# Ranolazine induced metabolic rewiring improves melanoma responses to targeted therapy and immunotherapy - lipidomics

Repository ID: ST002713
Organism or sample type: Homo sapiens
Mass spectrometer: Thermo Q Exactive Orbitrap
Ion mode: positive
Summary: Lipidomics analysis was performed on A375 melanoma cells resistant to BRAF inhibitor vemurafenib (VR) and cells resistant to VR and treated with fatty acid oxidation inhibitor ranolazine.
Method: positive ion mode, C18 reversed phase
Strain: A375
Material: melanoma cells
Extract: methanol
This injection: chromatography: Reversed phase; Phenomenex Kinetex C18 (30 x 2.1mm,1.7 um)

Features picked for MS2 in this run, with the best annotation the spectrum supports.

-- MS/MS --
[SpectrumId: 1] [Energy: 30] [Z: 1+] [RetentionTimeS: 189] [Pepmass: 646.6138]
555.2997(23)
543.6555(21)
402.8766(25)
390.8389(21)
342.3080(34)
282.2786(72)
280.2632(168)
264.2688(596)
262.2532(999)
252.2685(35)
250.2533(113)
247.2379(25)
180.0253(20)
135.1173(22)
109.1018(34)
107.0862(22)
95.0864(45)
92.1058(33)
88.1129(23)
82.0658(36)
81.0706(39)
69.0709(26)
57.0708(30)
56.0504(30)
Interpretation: Assigned ions: 264.2688 C18H34N+, 262.2532 C18H32N+, 250.2533 C17H32N+. ceramide; Cer 42:3;O2; C42H79NO3; [M+H]+. Only the total of carbons and double bonds is known.

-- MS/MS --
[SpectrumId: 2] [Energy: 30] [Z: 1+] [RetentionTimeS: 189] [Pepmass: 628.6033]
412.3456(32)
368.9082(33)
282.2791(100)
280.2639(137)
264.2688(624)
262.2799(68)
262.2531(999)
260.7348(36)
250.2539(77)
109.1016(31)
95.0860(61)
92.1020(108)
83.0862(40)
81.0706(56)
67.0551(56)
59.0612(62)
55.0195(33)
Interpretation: Peaks explained: 280.2639 C18H34NO+, 264.2688 C18H34N+, 262.2531 C18H32N+, 250.2539 C17H32N+. Fragments are those of a ceramide. Mass fits Cer 42:3;O2, C42H79NO3, as [M+H-H2O]+.

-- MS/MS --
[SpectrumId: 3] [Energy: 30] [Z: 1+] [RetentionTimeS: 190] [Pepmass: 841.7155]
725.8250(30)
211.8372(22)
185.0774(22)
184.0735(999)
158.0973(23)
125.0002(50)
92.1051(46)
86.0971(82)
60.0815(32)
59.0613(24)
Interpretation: Fragment formulas: 184.0735 C5H15NO4P+, 125.0002 C2H6O4P+, 86.0971 C5H12N+. Fragments are those of a sphingomyelin. Mass fits SM 44:2;O2, C49H97N2O6P, as [M+H]+.

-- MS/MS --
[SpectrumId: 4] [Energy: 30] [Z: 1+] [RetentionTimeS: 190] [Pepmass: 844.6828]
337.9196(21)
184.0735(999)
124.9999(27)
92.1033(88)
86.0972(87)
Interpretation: Main product ions: 184.0735 C5H15NO4P+, 86.0972 C5H12N+. Level 3: PC 40:1 | C48H94NO8P | [M+H]+.

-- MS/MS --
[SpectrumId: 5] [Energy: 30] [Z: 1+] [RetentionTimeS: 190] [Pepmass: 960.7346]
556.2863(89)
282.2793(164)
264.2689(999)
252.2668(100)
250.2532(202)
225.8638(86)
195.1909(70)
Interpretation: Likely formula C53H101NO13 ([M+H]+, ion C53H102NO13+). Likely class: Sphingolipids. Estimated probability 0.94.

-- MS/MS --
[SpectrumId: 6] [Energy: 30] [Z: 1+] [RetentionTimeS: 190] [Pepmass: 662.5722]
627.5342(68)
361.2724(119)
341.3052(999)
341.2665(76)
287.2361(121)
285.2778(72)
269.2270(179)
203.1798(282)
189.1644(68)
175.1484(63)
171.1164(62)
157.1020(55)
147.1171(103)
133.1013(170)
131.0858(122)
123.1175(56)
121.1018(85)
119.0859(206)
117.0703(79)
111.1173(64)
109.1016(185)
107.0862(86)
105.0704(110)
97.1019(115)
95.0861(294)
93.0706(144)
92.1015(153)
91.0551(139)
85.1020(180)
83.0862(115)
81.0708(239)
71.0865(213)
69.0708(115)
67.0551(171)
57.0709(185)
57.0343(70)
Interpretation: Fragment formulas: 341.3052 C21H41O3+, 203.1798 C15H23+, 95.0861 C7H11+, 81.0708 C6H9+. Likely formula C41H72O5 ([M+NH4]+, ion C41H76NO5+). Estimated probability 0.96.

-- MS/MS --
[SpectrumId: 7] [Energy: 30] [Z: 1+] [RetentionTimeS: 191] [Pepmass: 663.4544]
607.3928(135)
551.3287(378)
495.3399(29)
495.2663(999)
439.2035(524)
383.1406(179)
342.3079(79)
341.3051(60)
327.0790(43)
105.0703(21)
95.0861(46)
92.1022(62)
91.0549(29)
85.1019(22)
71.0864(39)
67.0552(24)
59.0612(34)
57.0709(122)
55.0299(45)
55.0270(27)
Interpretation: Unknown.

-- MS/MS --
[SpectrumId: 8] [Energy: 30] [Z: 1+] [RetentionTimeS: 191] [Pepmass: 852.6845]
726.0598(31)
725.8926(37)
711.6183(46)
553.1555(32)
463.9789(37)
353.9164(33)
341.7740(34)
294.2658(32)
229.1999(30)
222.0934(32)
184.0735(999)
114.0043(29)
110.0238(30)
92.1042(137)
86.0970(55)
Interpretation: Main product ions: 184.0735 C5H15NO4P+, 86.0970 C5H12N+. Level 3: PC O-42:4 | C50H94NO7P | [M+H]+.
